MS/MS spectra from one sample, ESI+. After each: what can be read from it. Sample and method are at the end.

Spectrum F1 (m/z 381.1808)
81.0700 7 C6H9+
84.0809 5 C5H10N+
95.0855 6 C7H11+
103.0541 7 C8H7+
105.0335 51 C7H5O+
109.1013 7 C8H13+
131.0491 100 C9H7O+
133.1011 4 C10H13+
159.1169 7 C12H15+
188.1069 86 C12H14NO+
214.1227 4 C14H16NO+
251.1389 4 C13H19N2O3+
363.3047 6
381.1830 5 C22H25N2O4+ (precursor)
ID: Likely formula C22H24N2O4 ([M+H]+, ion C22H25N2O4+). Eluted at 4.4 min.
Candidates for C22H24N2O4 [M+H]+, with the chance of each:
- O=C(C=Cc1ccccc1)NCCCCC(NC(=O)c1ccccc1)C(=O)O (in silico) 0.08
- O=C(C=Cc1ccccc1)NC(CCCCNC(=O)c1ccccc1)C(=O)O (in silico) 0.05
- other 0.87

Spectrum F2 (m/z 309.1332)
81.0701 24 C6H9+
95.0855 24 C7H11+
99.0440 22 C5H7O2+
123.0803 23 C8H11O+
195.0650 22 C10H11O4+
195.1016 31 C11H15O3+
197.0807 54 C10H13O4+
199.0752 58 C13H11O2+
217.0861 65 C13H13O3+ loss of C3H8O3
227.0702 29 C14H11O3+ loss of C2H10O3
231.1015 100 C14H15O3+ loss of C2H6O3
259.0964 50 C15H15O4+ loss of CH6O2
263.1278 47 C15H19O4+ loss of CH2O2
273.1847 25
277.1075 24 C15H17O5+ loss of CH4O
291.1230 63 C16H19O5+ loss of H2O
291.1925 40
309.1363 25 C16H21O6+ (precursor)
ID: Likely formula C16H20O6 ([M+H]+, ion C16H21O6+). Eluted at 4.5 min.
Candidates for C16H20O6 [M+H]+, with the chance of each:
- COC1=C(OC)C(=O)C(CC=C(C)CCC(=O)O)=C(C)C1=O 0.10
- COC1=C(OC)C(=O)C(CCC2(C)CCC(=O)O2)=C(C)C1=O 0.07
- COCC12C(=O)C(OC)=CC(=O)C1CC=C(C)C2CC(=O)O 0.05
- other 0.78

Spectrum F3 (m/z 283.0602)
67.0545 2
79.0543 2
81.0700 2
93.0699 2
95.0857 4
99.0442 2
105.0698 2
107.0855 2
109.1011 2
119.0857 2
121.0284 2 C7H5O2+
143.0853 2
145.1015 2
157.0650 2
159.1166 2
225.0547 11 C14H9O3+ loss of C2H2O2
253.0495 15 C15H9O4+ loss of CH2O
283.0602 100 C16H11O5+ (precursor)
ID: Likely formula C16H10O5 ([M+H]+, ion C16H11O5+). Eluted at 4.5 min.
Candidates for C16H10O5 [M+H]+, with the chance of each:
- Pseudobaptigenin, O=c1c(-c2ccc3c(c2)OCO3)coc2cc(O)ccc12 0.48
- 2-(1,3-benzodioxol-5-yl)-3-hydroxychromen-4-one, O=c1c(O)c(-c2ccc3c(c2)OCO3)oc2ccccc12 0.09
- O=c1c(-c2cc3c(cc2O)OCO3)coc2ccccc12 (in silico) 0.03
- O=c1cc(-c2cc3c(cc2O)OCO3)oc2ccccc12 (in silico) 0.03
- other 0.37

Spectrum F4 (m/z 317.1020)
85.0285 28 C4H5O2+
93.0699 11 C7H9+
95.0856 13 C7H11+
107.0491 17 C7H7O+
107.0856 10 C8H11+
119.0853 9 C9H11+
123.0440 100 C7H7O2+
135.0440 11 C8H7O2+
145.1011 10 C11H13+
147.0441 15 C9H7O2+
153.0545 13 C8H9O3+
163.0389 41 C9H7O3+
177.0546 11 C10H9O3+
183.0653 12 C9H11O4+
195.0650 60 C10H11O4+
285.0763 10 C16H13O5+ loss of CH4O
299.2007 15
317.1018 53 C17H17O6+ (precursor)
ID: Likely formula C17H16O6 ([M+H]+, ion C17H17O6+). Eluted at 4.5 min.
Candidates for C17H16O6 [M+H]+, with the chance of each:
- COc1c(O)cc2c(c1OC)OC1c3ccc(O)cc3OCC21 0.06
- COc1cc(O)c(OC)c2c1C1COc3cc(O)ccc3C1O2 0.05
- COc1cc(OC)c2c(c1O)OC1c3ccc(O)cc3OCC21 0.05
- Pendulone, COC1=C(OC)C(=O)C(C2COc3cc(O)ccc3C2)=CC1=O 0.03
- other 0.81

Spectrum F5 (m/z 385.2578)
55.0547 23 C4H7+
67.0546 58 C5H7+
69.0702 26 C5H9+
71.0858 42 C5H11+
81.0700 39 C6H9+
93.0699 31 C7H9+
95.0855 50 C7H11+
97.1012 25 C7H13+
99.0805 38 C6H11O+
109.1012 100 C8H13+
121.1010 25 C9H13+
139.1117 38 C9H15O+
149.0599 23 C9H9O2+
151.1116 23 C10H15O+
155.1063 29 C9H15O2+
173.1174 59 C9H17O3+
229.1428 44 C12H21O4+
293.2108 73 C18H29O3+ loss of C3H8O3
ID: Formula only (level 4): C21H36O6, [M+H]+. Eluted at 4.5 min.

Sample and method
Source given for the study: environmental samples
Instrument: Q Exactive
Method: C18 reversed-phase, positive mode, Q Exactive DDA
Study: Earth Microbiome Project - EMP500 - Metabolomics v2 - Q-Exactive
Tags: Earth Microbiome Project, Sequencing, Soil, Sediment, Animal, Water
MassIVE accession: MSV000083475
